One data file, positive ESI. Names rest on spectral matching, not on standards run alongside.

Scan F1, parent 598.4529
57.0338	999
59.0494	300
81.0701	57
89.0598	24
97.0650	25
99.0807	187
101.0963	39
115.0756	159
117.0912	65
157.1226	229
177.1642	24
Likely formula C30H60O10 ([M+NH4]+, ion C30H64NO10+). Class: Organooxygen compounds. Confidence 0.95. RT 1153 s.
Peak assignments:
157.1226: C9H17O2+
117.0912: C6H13O2+
115.0756: C6H11O2+
99.0807: C6H11O+
81.0701: C6H9+
59.0494: C3H7O+
57.0338: C3H5O+
Possible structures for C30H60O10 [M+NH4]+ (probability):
C=CCOCC(C)OCC(C)OCC(C)OCC(C)OCC(C)OCC(C)OCC(C)OCC(C)OCC(C)O (in silico): 0.18
C=CCOC(C)COC(C)COC(C)COC(C)COC(C)COC(C)COC(C)COC(C)COC(C)CO (in silico): 0.05
none of these: 0.77

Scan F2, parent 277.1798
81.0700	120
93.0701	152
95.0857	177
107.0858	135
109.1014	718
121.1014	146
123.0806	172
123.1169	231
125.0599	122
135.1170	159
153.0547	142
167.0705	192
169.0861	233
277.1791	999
The ion is C17H25O3+. Confidence 0.99. RT 1156 s.
Peak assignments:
277.1791: C17H25O3+ precursor
169.0861: C9H13O3+
167.0705: C9H11O3+
153.0547: C8H9O3+
135.1170: C10H15+
125.0599: C7H9O2+
123.1169: C9H15+
123.0806: C8H11O+
121.1014: C9H13+
109.1014: C8H13+
107.0858: C8H11+
95.0857: C7H11+
93.0701: C7H9+
81.0700: C6H9+

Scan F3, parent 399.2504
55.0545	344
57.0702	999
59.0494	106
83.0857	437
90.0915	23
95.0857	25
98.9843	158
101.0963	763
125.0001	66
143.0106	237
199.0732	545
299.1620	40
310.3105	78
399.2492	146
Putatively Tri(butoxyethyl)phosphate (C18H39O7P, [M+H]+): O(CCCC)CCOP(=O)(OCCOCCCC)OCCOCCCC. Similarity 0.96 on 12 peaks. RT 1157 s.
Peak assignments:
399.2492: C18H40O7P+ precursor
299.1620: C12H28O6P+ (*OP(=O)(OCCOCCCC)OCCOCCCC)
199.0732: C6H16O5P+
143.0106: C2H8O5P+
125.0001: C2H6O4P+
101.0963: C6H13O+ (*CCOCCCC)
98.9843: H4O4P+
83.0857: C6H11+
59.0494: C3H7O+
57.0702: C4H9+ (*CCCC)
55.0545: C4H7+

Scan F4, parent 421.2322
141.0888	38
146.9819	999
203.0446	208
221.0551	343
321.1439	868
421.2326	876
Likely formula C18H39O7P ([M+Na]+, ion C18H39NaO7P+). Confidence 1.00. RT 1158 s.
Peak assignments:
421.2326: C18H39NaO7P+ precursor
321.1439: C12H27NaO6P+
221.0551: C6H15NaO5P+
203.0446: C6H13NaO4P+
146.9819: C2H5NaO4P+
Possible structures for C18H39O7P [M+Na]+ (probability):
Tri(butoxyethyl)phosphate, CCCCOCCOP(=O)(OCCOCCCC)OCCOCCCC: 0.17
none of these: 0.83

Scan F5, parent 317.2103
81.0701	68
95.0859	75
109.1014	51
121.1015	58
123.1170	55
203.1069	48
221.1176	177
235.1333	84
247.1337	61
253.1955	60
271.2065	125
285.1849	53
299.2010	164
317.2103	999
The ion is C20H29O3+. Confidence 0.98. RT 1159 s.
Peak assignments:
317.2103: C20H29O3+ precursor
299.2010: C20H27O2+
285.1849: C19H25O2+
271.2065: C19H27O+
253.1955: C19H25+
247.1337: C15H19O3+
235.1333: C14H19O3+
221.1176: C13H17O3+
203.1069: C13H15O2+
123.1170: C9H15+
121.1015: C9H13+
109.1014: C8H13+
95.0859: C7H11+
81.0701: C6H9+

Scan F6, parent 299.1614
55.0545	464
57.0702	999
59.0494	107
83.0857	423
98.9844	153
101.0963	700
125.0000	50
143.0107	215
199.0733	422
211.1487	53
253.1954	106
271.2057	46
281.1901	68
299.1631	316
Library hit: Bis(2-butoxyethyl) hydrogen phosphate; C12H27O6P; [M+H]+; P(=O)(O)(OCCOCCCC)OCCOCCCC. Stereochemistry is not determined. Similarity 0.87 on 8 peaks. RT 1159 s.
Peak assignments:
299.1631: C12H28O6P+ precursor
199.0733: C6H16O5P+ (*OP(=O)(O)OCCOCCCC)
143.0107: C2H8O5P+
101.0963: C6H13O+ (*CCOCCCC)
98.9844: H4O4P+
83.0857: C6H11+
59.0494: C3H7O+
57.0702: C4H9+ (*CCCC)
55.0545: C4H7+

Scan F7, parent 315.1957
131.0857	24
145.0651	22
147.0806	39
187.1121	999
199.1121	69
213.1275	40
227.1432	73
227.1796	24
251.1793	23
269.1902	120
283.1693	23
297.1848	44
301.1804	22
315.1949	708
[M+H]+ of 1,4a-dimethyl-9-oxo-7-propan-2-yl-3,4,10,10a-tetrahydro-2H-phenanthrene-1-carboxylic acid (C20H26O3); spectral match. CC(C)c1ccc2c(c1)C(=O)CC1C(C)(C(=O)O)CCCC21C. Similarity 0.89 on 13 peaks. RT 1162 s.
Peak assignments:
315.1949: C20H27O3+ precursor
269.1902: C19H25O+
251.1793: C19H23+
227.1796: C17H23+
227.1432: C16H19O+
213.1275: C15H17O+
199.1121: C14H15O+
187.1121: C13H15O+
147.0806: C10H11O+
145.0651: C10H9O+
131.0857: C10H11+

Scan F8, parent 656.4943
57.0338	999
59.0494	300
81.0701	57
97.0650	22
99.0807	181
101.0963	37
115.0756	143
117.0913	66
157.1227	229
Likely formula C33H66O11 ([M+NH4]+, ion C33H70NO11+). Confidence 0.96. RT 1170 s.
Peak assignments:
157.1227: C9H17O2+
117.0913: C6H13O2+
115.0756: C6H11O2+
99.0807: C6H11O+
81.0701: C6H9+
59.0494: C3H7O+
57.0338: C3H5O+
Possible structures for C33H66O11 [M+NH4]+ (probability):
C=CCOCC(C)OCC(C)OCC(C)OCC(C)OCC(C)OCC(C)OCC(C)OCC(C)OCC(C)OCC(C)O (in silico): 0.10
C=CCOC(C)COC(C)COC(C)COC(C)COC(C)COC(C)COC(C)COC(C)COC(C)COC(C)CO (in silico): 0.08
CCC(C)(C)C(=O)OCC(C)OCC(C)OCC(C)OCC(C)OCC(C)OCC(C)OCC(C)OCC(C)OCC(C)O: 0.03
C=CCOCCCOCCCOCCCOCCCOCCCOCCCOCCCOCCCOCCCOCC(C)O: 0.03
none of these: 0.76

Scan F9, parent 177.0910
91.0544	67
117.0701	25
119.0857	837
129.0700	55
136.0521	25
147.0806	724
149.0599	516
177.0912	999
The ion is C11H13O2+. Class: Benzodioxoles. Confidence 1.00. RT 1177 s.
Peak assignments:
177.0912: C11H13O2+ precursor
149.0599: C9H9O2+
147.0806: C10H11O+
129.0700: C10H9+
119.0857: C9H11+
91.0544: C7H7+

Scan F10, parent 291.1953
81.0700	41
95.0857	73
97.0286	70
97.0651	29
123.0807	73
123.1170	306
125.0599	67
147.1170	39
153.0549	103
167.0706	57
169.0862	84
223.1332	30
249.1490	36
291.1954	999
Tentative composition C18H27O3+. Confidence 0.77. RT 1177 s.
Peak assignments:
291.1954: C18H27O3+ precursor
249.1490: C15H21O3+
223.1332: C13H19O3+
169.0862: C9H13O3+
167.0706: C9H11O3+
153.0549: C8H9O3+
147.1170: C11H15+
125.0599: C7H9O2+
123.1170: C9H15+
123.0807: C8H11O+
97.0651: C6H9O+
97.0286: C5H5O2+
95.0857: C7H11+
81.0700: C6H9+

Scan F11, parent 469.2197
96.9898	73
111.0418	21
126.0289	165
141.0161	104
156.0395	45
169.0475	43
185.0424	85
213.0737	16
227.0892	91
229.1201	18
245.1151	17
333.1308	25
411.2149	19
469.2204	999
Likely formula C25H34O7 ([M+Na]+, ion C25H34NaO7+). Confidence 0.92. RT 1191 s.
Peak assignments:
469.2204: C25H34NaO7+ precursor
411.2149: C23H32NaO5+
333.1308: C16H22NaO6+
245.1151: C13H18NaO3+
229.1201: C13H18NaO2+
227.0892: C9H16NaO5+
213.0737: C8H14NaO5+
185.0424: C6H10NaO5+
169.0475: C6H10NaO4+
141.0161: C4H6NaO4+
111.0418: C4H8NaO2+
96.9898: C2H2NaO3+

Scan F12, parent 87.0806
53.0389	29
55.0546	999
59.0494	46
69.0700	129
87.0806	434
Likely formula C5H10O ([M+H]+, ion C5H11O+). Confidence 1.00. RT 1197 s.
Peak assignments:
87.0806: C5H11O+ precursor
69.0700: C5H9+
59.0494: C3H7O+
55.0546: C4H7+
Possible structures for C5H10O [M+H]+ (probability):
Pentanal, CCCCC=O: 0.06
2-Pentanone, CCCC(C)=O: 0.05
Isovaleraldehyde, CC(C)CC=O: 0.05
none of these: 0.84

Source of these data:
Mass spectrometer: Q Exactive HF
This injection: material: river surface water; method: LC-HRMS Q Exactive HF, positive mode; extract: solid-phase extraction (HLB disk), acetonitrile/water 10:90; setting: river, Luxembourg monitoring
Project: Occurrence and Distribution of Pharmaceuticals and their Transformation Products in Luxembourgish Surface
